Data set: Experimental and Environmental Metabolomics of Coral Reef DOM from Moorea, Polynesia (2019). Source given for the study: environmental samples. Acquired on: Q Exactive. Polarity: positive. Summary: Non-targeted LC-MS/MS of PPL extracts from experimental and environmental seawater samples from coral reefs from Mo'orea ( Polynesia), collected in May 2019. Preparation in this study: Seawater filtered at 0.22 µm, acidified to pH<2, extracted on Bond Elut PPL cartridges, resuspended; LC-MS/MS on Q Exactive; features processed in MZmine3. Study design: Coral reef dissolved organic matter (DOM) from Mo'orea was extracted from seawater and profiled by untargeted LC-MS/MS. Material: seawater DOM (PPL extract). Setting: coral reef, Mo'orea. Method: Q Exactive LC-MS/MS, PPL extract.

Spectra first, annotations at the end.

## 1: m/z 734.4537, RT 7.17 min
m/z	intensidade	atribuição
177.112	10	C8H17O4+
133.086	40	C6H13O3+
117.055	10	C5H9O3+
99.080	9	C6H11O+
99.044	100	C5H7O2+
89.060	59	C4H9O2+
87.044	10	C4H7O2+
81.070	4	C6H9+
## 2: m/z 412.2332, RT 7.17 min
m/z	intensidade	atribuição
395.170	32
377.197	42	C21H29O6+ loss of H2O + NH3
377.159	52
359.186	39	C21H27O5+ loss of 2 H2O + NH3
359.148	22
349.165	22	C19H25O6+ loss of C2H9NO
331.191	20	C20H27O4+ loss of CH7NO3
331.154	41	C19H23O5+ loss of C2H11NO2
317.138	19	C18H21O5+ loss of C3H13NO2
313.180	19	C20H25O3+ loss of CH9NO4
285.149	20	C18H21O3+
271.133	38
253.123	37
225.128	31	C16H17O+
171.081	18	C12H11O+
133.086	30	C6H13O3+
99.044	100	C5H7O2+
89.060	50	C4H9O2+
## 3: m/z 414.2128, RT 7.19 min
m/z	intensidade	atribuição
397.187	41	C20H29O8+ loss of NH3
379.214	47
379.175	100	C20H27O7+ loss of H2O + NH3
365.160	41	C19H25O7+ loss of CH7NO
361.202	61
361.164	58	C20H25O6+ loss of 2 H2O + NH3
351.181	49	C19H27O6+ loss of CH5NO2
347.149	36	C19H23O6+ loss of CH9NO2
343.191	33
333.207	43
333.170	61	C19H25O5+ loss of CH7NO3
319.154	52	C18H23O5+ loss of C2H9NO3
315.196	47
315.159	46	C19H23O4+ loss of CH9NO4
301.144	42	C18H21O4+
298.213	33
199.145	51
171.149	33
## 4: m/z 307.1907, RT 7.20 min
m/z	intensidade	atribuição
307.191	32	C18H27O4+ precursor
289.180	20	C18H25O3+ loss of H2O
289.144	14
271.170	14	C18H23O2+ loss of 2 H2O
261.149	9	C16H21O3+ loss of C2H6O
243.138	9	C16H19O2+ loss of C2H8O2
231.138	9	C15H19O2+ loss of C3H8O2
220.178	14
207.138	44	C13H19O2+
189.128	31	C13H17O+
187.112	12	C13H15O+
159.117	9	C12H15+
157.101	9	C12H13+
151.076	100	C9H11O2+
145.101	11	C11H13+
123.081	14	C8H11O+
119.086	9	C9H11+
109.065	16	C7H9O+
## 5: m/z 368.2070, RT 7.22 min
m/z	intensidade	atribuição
368.208	7	C19H30NO6+ precursor
351.181	17	C19H27O6+ loss of NH3
351.143	5
333.206	5
333.170	33	C19H25O5+ loss of H2O + NH3
315.196	4
315.159	11	C19H23O4+ loss of 2 H2O + NH3
305.175	11	C18H25O4+ loss of CH5NO2
291.160	5	C17H23O4+ loss of C2H7NO2
287.165	30	C18H23O3+ loss of CH7NO3
273.149	4	C17H21O3+ loss of C2H9NO3
269.154	6	C18H21O2+ loss of CH9NO4
259.170	5	C17H23O2+
143.086	4	C11H11+
101.060	100	C5H9O2+
99.044	6	C5H7O2+
## 6: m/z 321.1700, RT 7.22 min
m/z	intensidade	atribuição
321.170	100	C18H25O5+ precursor
303.160	78	C18H23O4+ loss of H2O
285.149	41	C18H21O3+ loss of 2 H2O
275.165	38	C17H23O3+ loss of CH2O2
261.149	27	C16H21O3+ loss of C2H4O2
257.154	47	C17H21O2+ loss of CH2O2 + H2O
243.138	28	C16H19O2+ loss of C2H6O3
215.143	30	C15H19O+
171.117	26	C13H15+
159.117	28	C12H15+
157.101	38	C12H13+
145.101	28	C11H13+
133.101	26	C10H13+
129.070	31	C10H9+
119.086	27	C9H11+
109.065	28	C7H9O+
107.086	35	C8H11+
95.086	26	C7H11+
## 7: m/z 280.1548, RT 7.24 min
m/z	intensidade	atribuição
263.128	7	C15H19O4+ loss of NH3
262.201	5
217.123	100	C14H17O2+ loss of CH5NO2
199.112	44	C14H15O+ loss of CH7NO3
189.091	6	C12H13O2+ loss of C3H9NO2
181.101	27	C14H13+ loss of CH9NO4
171.117	13	C13H15+
157.101	6	C12H13+
143.086	8	C11H11+
117.070	9	C9H9+
99.044	6	C5H7O2+
## 8: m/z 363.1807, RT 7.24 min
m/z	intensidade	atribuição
363.181	100	C20H27O6+ precursor
345.170	69	C20H25O5+ loss of H2O
327.159	47	C20H23O4+ loss of 2 H2O
317.175	55	C19H25O4+ loss of CH2O2
299.164	64	C19H23O3+ loss of CH2O2 + H2O
281.154	28	C19H21O2+ loss of CH6O4
271.170	24	C18H23O2+ loss of C2H4O4
257.154	24	C17H21O2+
239.143	23	C17H19O+
171.117	22	C13H15+
163.112	24	C11H15O+
157.101	28	C12H13+
145.101	28	C11H13+
133.101	22	C10H13+
121.101	27	C9H13+
119.086	27	C9H11+
107.086	23	C8H11+
81.070	24	C6H9+
## 9: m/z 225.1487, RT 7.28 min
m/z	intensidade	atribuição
225.149	36	C13H21O3+ precursor
207.138	74	C13H19O2+ loss of H2O
189.128	37	C13H17O+ loss of 2 H2O
167.107	57	C10H15O2+ loss of C3H6O
165.128	23	C11H17O+ loss of C2H4O2
165.091	34	C10H13O2+ loss of C3H8O
161.133	25	C12H17+ loss of CH2O2 + H2O
149.096	100	C10H13O+ loss of C3H8O2
147.117	31	C11H15+ loss of C2H6O3
123.081	30	C8H11O+
121.101	46	C9H13+
119.086	28	C9H11+
109.101	70	C8H13+
107.086	48	C8H11+
105.070	20	C8H9+
99.044	33	C5H7O2+
97.065	26	C6H9O+
95.086	24	C7H11+
## 10: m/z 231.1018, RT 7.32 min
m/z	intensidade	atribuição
231.099	17
213.091	56	C14H13O2+ loss of H2O
203.107	8	C13H15O2+ loss of CO
185.096	100	C13H13O+ loss of CH2O2
171.117	4
171.081	21	C12H11O+ loss of C2H4O2
167.086	16	C13H11+ loss of CH2O2 + H2O
157.101	94	C12H13+ loss of C2H2O3
143.086	99	C11H11+ loss of C3H4O3
142.078	4
129.070	50	C10H9+
128.062	5
113.096	5
## 11: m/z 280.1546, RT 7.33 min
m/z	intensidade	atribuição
263.128	61	C15H19O4+ loss of NH3
245.117	100	C15H17O3+ loss of H2O + NH3
227.107	5	C15H15O2+ loss of 2 H2O + NH3
217.123	52	C14H17O2+ loss of CH5NO2
199.112	59	C14H15O+ loss of CH7NO3
189.091	5	C12H13O2+ loss of C3H9NO2
181.101	12	C14H13+ loss of CH9NO4
171.117	7	C13H15+
157.101	17	C12H13+
155.086	6	C12H11+
143.086	7	C11H11+
## 12: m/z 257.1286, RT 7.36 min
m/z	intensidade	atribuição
257.129	100	C15H17N2O2+ precursor
242.105	20	C14H14N2O2+•
241.097	4	C14H13N2O2+ loss of CH4
240.103	5	C15H14NO2+ loss of NH3
229.134	71	C14H17N2O+ loss of CO
229.099	26
228.089	19	C13H12N2O2+•
227.082	4	C13H11N2O2+ loss of C2H6
214.124	3
214.109	4
213.066	4	C12H9N2O2+ loss of C3H8
212.107	16	C14H14NO+ loss of CH3NO
201.139	10	C13H17N2+ loss of C2O2
200.094	7
197.082	4
187.087	5	C11H11N2O+ loss of C4H6O
184.112	6	C13H14N+ loss of C2H3NO2

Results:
1 (734.4537): Ion C33H68NO16+, likely [M+NH4]+ of C33H64O16; structure open.
2 (412.2332): Ion C21H34NO7+, likely [M+NH4]+ of C21H30O7; structure open.
3 (414.2128): Ion C20H32NO8+, likely [M+NH4]+ of C20H28O8; structure open.
4 (307.1907): The ion is C18H27O4+.
5 (368.2070): Ion C19H30NO6+, likely [M+NH4]+ of C19H26O6; structure open.
6 (321.1700): Ion C18H25O5+, likely [M+H]+ of C18H24O5; structure open.
7 (280.1548): The ion is C15H22NO4+.
8 (363.1807): The ion is C20H27O6+.
9 (225.1487): Ion C13H21O3+, likely [M+H]+ of C13H20O3; structure open.
10 (231.1018): The ion is C14H15O3+.
11 (280.1546): Ion C15H22NO4+, likely [M+NH4]+ of C15H18O4; structure open.
12 (257.1286): The ion is C15H17N2O2+.
